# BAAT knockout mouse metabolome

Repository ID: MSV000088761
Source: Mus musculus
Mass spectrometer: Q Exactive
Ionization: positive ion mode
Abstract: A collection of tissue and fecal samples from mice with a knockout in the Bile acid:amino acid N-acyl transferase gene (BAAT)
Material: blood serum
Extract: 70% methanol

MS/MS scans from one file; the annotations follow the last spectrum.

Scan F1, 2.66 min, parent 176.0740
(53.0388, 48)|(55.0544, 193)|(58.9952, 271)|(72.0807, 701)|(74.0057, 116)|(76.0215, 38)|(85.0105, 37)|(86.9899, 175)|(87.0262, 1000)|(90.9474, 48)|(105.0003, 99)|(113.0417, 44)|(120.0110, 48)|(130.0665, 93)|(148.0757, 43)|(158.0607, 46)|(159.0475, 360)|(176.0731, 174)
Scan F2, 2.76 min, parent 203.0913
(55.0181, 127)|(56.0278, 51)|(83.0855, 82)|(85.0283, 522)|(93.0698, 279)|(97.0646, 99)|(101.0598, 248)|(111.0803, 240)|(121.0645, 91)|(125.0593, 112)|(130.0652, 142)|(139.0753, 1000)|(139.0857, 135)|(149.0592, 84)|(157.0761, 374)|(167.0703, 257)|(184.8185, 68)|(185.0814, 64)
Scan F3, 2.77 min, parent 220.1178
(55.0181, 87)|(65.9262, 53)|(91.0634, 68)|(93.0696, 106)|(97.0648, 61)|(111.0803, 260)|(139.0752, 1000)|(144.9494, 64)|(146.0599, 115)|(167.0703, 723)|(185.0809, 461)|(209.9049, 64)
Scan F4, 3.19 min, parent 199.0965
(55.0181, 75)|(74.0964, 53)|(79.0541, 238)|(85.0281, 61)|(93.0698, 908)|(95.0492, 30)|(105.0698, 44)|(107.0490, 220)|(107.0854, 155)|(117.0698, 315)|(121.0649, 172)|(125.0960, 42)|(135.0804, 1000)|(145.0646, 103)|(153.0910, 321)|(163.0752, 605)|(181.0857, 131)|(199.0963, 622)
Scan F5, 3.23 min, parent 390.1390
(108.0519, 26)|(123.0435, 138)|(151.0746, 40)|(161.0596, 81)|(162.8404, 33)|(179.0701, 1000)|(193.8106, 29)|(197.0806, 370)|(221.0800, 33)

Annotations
F1 (176.0740): Likely formula C7H13NO2S ([M+H]+, ion C7H14NO2S+). Likely class: Carboxylic acids and derivatives. Estimated probability 0.97.
Ranked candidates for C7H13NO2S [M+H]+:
- 2-propyl-1,3-thiazolidine-4-carboxylic acid, CCCC1NC(C(=O)O)CS1 0.42
- 2-propan-2-yl-1,3-thiazolidine-4-carboxylic acid, CC(C)C1NC(C(=O)O)CS1 0.15
- none of these 0.43
Annotated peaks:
- 176.0731 C7H14NO2S+ precursor
- 159.0475 C7H11O2S+ (NH3 lost)
- 120.0110 C3H6NO2S+ (C4H8 lost)
- 113.0417 C6H9S+ (CH5NO2 lost)
- 105.0003 C3H5O2S+ (C4H9N lost)
- 87.0262 C4H7S+ (C3H7NO2 lost)
- 86.9899 C3H3OS+ (C4H11NO lost)
- 74.0057 C2H4NS+ (C5H10O2 lost)
- 72.0807 C4H10N+ (C3H4O2S lost)
- 58.9952 C2H3S+ (C5H11NO2 lost)
- 55.0544 C4H7+ (C3H7NO2S lost)
- 53.0388 C4H5+ (C3H9NO2S lost)
F2 (203.0913): Ion formula C9H15O5+; adduct and structure open. Estimated probability 1.00.
Annotated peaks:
- 185.0814 C9H13O4+ (H2O lost)
- 167.0703 C9H11O3+ (2 H2O lost)
- 149.0592 C9H9O2+ (3 H2O lost)
- 139.0753 C8H11O2+ (CH2O2 + H2O lost)
- 125.0593 C7H9O2+ (C2H6O3 lost)
- 121.0645 C8H9O+ (CH6O4 lost)
- 111.0803 C7H11O+ (C2H4O4 lost)
- 101.0598 C5H9O2+ (C4H6O3 lost)
- 97.0646 C6H9O+ (C3H6O4 lost)
- 93.0698 C7H9+ (C2H6O5 lost)
- 85.0283 C4H5O2+ (C5H10O3 lost)
- 83.0855 C6H11+ (C3H4O5 lost)
- 55.0181 C3H3O+ (C6H12O4 lost)
F3 (220.1178): Ion formula C9H18NO5+; adduct and structure open. Estimated probability 1.00.
Annotated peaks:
- 185.0809 C9H13O4+ (H2O + NH3 lost)
- 167.0703 C9H11O3+ (2 H2O + NH3 lost)
- 139.0752 C8H11O2+ (CH7NO3 lost)
- 111.0803 C7H11O+ (C2H7NO4 lost)
- 97.0648 C6H9O+ (C3H9NO4 lost)
- 93.0696 C7H9+ (C2H9NO5 lost)
- 55.0181 C3H3O+ (C6H15NO4 lost)
F4 (199.0965): Ion formula C10H15O4+; adduct and structure open. Estimated probability 1.00.
Annotated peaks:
- 199.0963 C10H15O4+ precursor
- 181.0857 C10H13O3+ (H2O lost)
- 163.0752 C10H11O2+ (2 H2O lost)
- 153.0910 C9H13O2+ (CH2O2 lost)
- 145.0646 C10H9O+ (3 H2O lost)
- 135.0804 C9H11O+ (CH2O2 + H2O lost)
- 125.0960 C8H13O+ (C2H2O3 lost)
- 121.0649 C8H9O+ (C2H6O3 lost)
- 117.0698 C9H9+ (CH6O4 lost)
- 107.0854 C8H11+ (C2H4O4 lost)
- 107.0490 C7H7O+ (C3H8O3 lost)
- 105.0698 C8H9+ (C2H6O4 lost)
- 93.0698 C7H9+ (C3H6O4 lost)
- 85.0281 C4H5O2+ (C6H10O2 lost)
- 79.0541 C6H7+ (C4H8O4 lost)
- 55.0181 C3H3O+ (C7H12O3 lost)
F5 (390.1390): Likely formula C16H20O10 ([M+NH4]+, ion C16H24NO10+).
Annotated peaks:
- 197.0806 C10H13O4+ (C6H11NO6 lost)
- 179.0701 C10H11O3+
- 161.0596 C10H9O2+
- 151.0746 C9H11O2+
- 123.0435 C7H7O2+
